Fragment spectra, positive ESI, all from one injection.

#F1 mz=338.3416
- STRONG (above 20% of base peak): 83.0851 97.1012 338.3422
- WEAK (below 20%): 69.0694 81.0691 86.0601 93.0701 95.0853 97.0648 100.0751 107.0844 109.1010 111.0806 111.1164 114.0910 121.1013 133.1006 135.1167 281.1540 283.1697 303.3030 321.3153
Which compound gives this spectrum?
Ion C22H44NO+, likely [M+H]+ of C22H43NO; structure open. Class: Fatty Acyls. Estimated probability 0.94. Retention time: 19.8 min.
Annotated peaks: 338.3422 = C22H44NO+ (precursor); 321.3153 = C22H41O+ loss of NH3; 303.3030 = C22H39+ loss of H2O + NH3; 135.1167 = C10H15+; 133.1006 = C10H13+; 121.1013 = C9H13+; 114.0910 = C6H12NO+; 111.1164 = C8H15+; 111.0806 = C7H11O+; 109.1010 = C8H13+; 107.0844 = C8H11+; 100.0751 = C5H10NO+; 97.1012 = C7H13+; 97.0648 = C6H9O+; 95.0853 = C7H11+; 93.0701 = C7H9+; 86.0601 = C4H8NO+; 83.0851 = C6H11+; 81.0691 = C6H9+; 69.0694 = C5H9+

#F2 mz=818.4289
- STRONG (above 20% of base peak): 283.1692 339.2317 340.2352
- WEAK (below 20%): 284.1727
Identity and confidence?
Not annotated. Retention time: 19.9 min.

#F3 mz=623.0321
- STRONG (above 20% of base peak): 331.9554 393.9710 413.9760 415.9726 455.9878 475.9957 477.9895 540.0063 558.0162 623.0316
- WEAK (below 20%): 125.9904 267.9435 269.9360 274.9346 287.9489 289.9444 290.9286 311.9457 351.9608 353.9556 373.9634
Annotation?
Not annotated. Retention time: 19.8 min.

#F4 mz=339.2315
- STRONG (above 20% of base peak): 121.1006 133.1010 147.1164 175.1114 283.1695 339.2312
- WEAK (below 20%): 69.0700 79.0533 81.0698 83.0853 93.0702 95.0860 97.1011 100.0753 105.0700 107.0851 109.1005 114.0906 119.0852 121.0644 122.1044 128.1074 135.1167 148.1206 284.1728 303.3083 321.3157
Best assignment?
Composition C23H31O2+; not identified further. Estimated probability 0.92. Retention time: 19.8 min.
Annotated peaks: 339.2312 = C23H31O2+ (precursor); 283.1695 = C19H23O2+ loss of C4H8; 175.1114 = C12H15O+; 147.1164 = C11H15+; 135.1167 = C10H15+; 133.1010 = C10H13+; 121.1006 = C9H13+; 121.0644 = C8H9O+; 119.0852 = C9H11+; 109.1005 = C8H13+; 107.0851 = C8H11+; 105.0700 = C8H9+; 97.1011 = C7H13+; 95.0860 = C7H11+; 93.0702 = C7H9+; 83.0853 = C6H11+; 81.0698 = C6H9+; 69.0700 = C5H9+

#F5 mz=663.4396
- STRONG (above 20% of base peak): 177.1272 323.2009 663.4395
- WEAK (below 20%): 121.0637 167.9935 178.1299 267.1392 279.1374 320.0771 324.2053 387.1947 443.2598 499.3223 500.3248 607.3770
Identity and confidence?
Unknown. Retention time: 19.8 min.

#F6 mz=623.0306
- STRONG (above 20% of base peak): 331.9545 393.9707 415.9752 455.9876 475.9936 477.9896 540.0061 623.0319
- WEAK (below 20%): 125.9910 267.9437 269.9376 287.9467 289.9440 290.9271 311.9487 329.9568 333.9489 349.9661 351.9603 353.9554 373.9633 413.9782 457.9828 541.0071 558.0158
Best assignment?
Unknown. Retention time: 19.8 min.

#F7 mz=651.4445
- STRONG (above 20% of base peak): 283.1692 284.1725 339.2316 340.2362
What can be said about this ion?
Not annotated. Retention time: 19.8 min.

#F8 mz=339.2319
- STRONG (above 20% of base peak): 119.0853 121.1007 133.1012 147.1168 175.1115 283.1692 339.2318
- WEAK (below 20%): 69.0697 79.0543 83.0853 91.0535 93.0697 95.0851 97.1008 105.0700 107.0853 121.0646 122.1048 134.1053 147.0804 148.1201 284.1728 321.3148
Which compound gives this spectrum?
Composition C23H31O2+; not identified further. Estimated probability 0.92. Retention time: 19.9 min.
Annotated peaks: 339.2318 = C23H31O2+ (precursor); 283.1692 = C19H23O2+ loss of C4H8; 175.1115 = C12H15O+; 147.1168 = C11H15+; 133.1012 = C10H13+; 121.1007 = C9H13+; 121.0646 = C8H9O+; 119.0853 = C9H11+; 107.0853 = C8H11+; 105.0700 = C8H9+; 93.0697 = C7H9+; 83.0853 = C6H11+

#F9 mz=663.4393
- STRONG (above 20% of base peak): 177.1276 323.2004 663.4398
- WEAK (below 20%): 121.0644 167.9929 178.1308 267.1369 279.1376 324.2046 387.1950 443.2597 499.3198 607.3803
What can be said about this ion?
Unassigned. Retention time: 19.8 min.

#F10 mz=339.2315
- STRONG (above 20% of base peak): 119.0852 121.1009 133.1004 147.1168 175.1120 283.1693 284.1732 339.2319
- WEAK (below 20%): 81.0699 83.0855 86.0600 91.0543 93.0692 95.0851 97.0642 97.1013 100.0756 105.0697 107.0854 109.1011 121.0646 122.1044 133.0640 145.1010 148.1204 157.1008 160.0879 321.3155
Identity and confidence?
Composition C23H31O2+; not identified further. Estimated probability 0.92. Retention time: 19.8 min.
Annotated peaks: 339.2319 = C23H31O2+ (precursor); 283.1693 = C19H23O2+ loss of C4H8; 175.1120 = C12H15O+; 147.1168 = C11H15+; 133.1004 = C10H13+; 133.0640 = C9H9O+; 121.1009 = C9H13+; 121.0646 = C8H9O+; 119.0852 = C9H11+; 107.0854 = C8H11+; 105.0697 = C8H9+; 97.1013 = C7H13+; 97.0642 = C6H9O+; 95.0851 = C7H11+; 93.0692 = C7H9+; 91.0543 = C7H7+; 83.0855 = C6H11+

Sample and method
Organism: Burkholderia cenocepacia
Instrument: impact II
Strain: J2315
Method: positive mode, impact II
Medium: M9 minimal medium
Extract: C18 SPE
Study: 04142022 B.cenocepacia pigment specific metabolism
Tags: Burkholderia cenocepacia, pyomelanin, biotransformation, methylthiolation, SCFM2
